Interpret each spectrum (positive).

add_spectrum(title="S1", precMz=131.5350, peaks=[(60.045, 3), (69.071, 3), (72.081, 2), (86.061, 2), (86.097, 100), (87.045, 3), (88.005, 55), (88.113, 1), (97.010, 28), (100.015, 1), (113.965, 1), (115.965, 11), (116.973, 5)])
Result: No confident match or formula. tR 5.4 min.

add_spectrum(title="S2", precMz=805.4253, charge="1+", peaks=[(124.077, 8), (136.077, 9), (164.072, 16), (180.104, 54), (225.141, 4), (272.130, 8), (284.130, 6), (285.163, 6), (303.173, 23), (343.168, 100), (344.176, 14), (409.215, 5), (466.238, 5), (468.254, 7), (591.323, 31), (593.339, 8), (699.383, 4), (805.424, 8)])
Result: No annotation. tR 5.4 min.

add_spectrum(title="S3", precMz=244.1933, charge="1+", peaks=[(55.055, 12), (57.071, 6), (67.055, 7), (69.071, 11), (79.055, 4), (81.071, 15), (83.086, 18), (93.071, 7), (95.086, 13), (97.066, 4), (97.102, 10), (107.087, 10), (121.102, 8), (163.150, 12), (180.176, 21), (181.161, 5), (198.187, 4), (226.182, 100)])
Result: Ion formula C13H26NO3+; adduct and structure open. Another ion of the same compound would help confirm this. Estimated probability 0.97. tR 5.5 min.
Assigned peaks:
  55.055 C4H7+ (loss of C9H19NO3)
  57.071 C4H9+ (loss of C9H17NO3)
  67.055 C5H7+ (loss of C8H19NO3)
  69.071 C5H9+ (loss of C8H17NO3)
  79.055 C6H7+ (loss of C7H19NO3)
  81.071 C6H9+ (loss of C7H17NO3)
  83.086 C6H11+ (loss of C7H15NO3)
  93.071 C7H9+ (loss of C6H17NO3)
  95.086 C7H11+ (loss of C6H15NO3)
  97.066 C6H9O+ (loss of C7H17NO2)
  97.102 C7H13+ (loss of C6H13NO3)
  107.087 C8H11+ (loss of C5H15NO3)
  121.102 C9H13+ (loss of C4H13NO3)
  163.150 C12H19+ (loss of CH7NO3)
  180.176 C12H22N+ (loss of CH2O2 + H2O)
  181.161 C12H21O+ (loss of CH5NO2)
  198.187 C12H24NO+ (loss of CH2O2)
  226.182 C13H24NO2+ (loss of H2O)

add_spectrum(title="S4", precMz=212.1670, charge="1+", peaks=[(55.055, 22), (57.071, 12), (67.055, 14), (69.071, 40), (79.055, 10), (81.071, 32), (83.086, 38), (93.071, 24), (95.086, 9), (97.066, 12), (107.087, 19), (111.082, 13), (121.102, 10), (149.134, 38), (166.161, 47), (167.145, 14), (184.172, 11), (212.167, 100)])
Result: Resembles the [M+H-H2O]+ spectrum of Dodecanedioic acid (O=C(O)CCCCCCCCCCC(=O)O, m/z 213.1485); the precursor differs by +HN -O. That gives C12H22NO2+. Reads as O replaced by NH (such as acid to amide). The formula is firmer than the structure. tR 5.2 min.
Assigned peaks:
  55.055 C4H7+ (loss of C8H15NO2)
  57.071 C4H9+ (loss of C8H13NO2)
  67.055 C5H7+ (loss of C7H15NO2)
  69.071 C5H9+ (loss of C7H13NO2)
  79.055 C6H7+ (loss of C6H15NO2)
  81.071 C6H9+ (loss of C6H13NO2)
  83.086 C6H11+ (loss of C6H11NO2)
  93.071 C7H9+ (loss of C5H13NO2)
  95.086 C7H11+ (loss of C5H11NO2)
  97.066 C6H9O+ (loss of C6H13NO)
  107.087 C8H11+ (loss of C4H11NO2)
  111.082 C7H11O+ (loss of C5H11NO)
  121.102 C9H13+ (loss of C3H9NO2)
  149.134 C11H17+ (loss of CH5NO2)
  166.161 C11H20N+ (loss of CH2O2)
  167.145 C11H19O+ (loss of CH3NO)
  212.167 precursor

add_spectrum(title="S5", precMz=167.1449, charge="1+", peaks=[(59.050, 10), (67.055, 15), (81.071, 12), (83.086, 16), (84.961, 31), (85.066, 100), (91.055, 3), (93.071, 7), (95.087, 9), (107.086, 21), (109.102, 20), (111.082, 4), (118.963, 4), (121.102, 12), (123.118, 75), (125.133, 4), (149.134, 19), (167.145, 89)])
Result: Ion formula C11H19O+; adduct and structure open. Estimated probability 1.00. tR 5.8 min.
Assigned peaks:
  59.050 C3H7O+ (loss of C8H12)
  67.055 C5H7+ (loss of C6H12O)
  81.071 C6H9+ (loss of C5H10O)
  83.086 C6H11+ (loss of C5H8O)
  85.066 C5H9O+ (loss of C6H10)
  93.071 C7H9+ (loss of C4H10O)
  95.087 C7H11+ (loss of C4H8O)
  107.086 C8H11+ (loss of C3H8O)
  109.102 C8H13+ (loss of C3H6O)
  121.102 C9H13+ (loss of C2H6O)
  123.118 C9H15+ (loss of C2H4O)
  149.134 C11H17+ (loss of H2O)
  167.145 precursor

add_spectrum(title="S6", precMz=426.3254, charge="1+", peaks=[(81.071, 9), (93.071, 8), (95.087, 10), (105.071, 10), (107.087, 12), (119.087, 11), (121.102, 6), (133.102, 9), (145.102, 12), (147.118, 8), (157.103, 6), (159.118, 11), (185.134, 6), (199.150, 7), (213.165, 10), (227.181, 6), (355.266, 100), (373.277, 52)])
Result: [M+NH4]+ of cholic acid (C24H40O5); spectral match. CC(CCC(=O)O)C1CCC2C3C(O)CC4CC(O)CCC4(C)C3CC(O)C12C. Class: Lipids and lipid-like molecules > Steroids and steroid derivatives. tR 6.2 min.
Assigned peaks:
  81.071 C6H9+
  93.071 C7H9+
  95.087 C7H11+
  105.071 C8H9+
  107.087 C8H11+
  119.087 C9H11+
  121.102 C9H13+
  133.102 C10H13+
  145.102 C11H13+
  147.118 C11H15+
  157.103 C12H13+
  159.118 C12H15+
  185.134 C14H17+
  199.150 C15H19+
  213.165 C16H21+
  227.181 C17H23+ (loss of C7H21NO5)
  355.266 C24H35O2+ (loss of H9NO3)
  373.277 C24H37O3+ (loss of 2 H2O + NH3)

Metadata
Source: Mus musculus
Mass spectrometer: Q Exactive
Title: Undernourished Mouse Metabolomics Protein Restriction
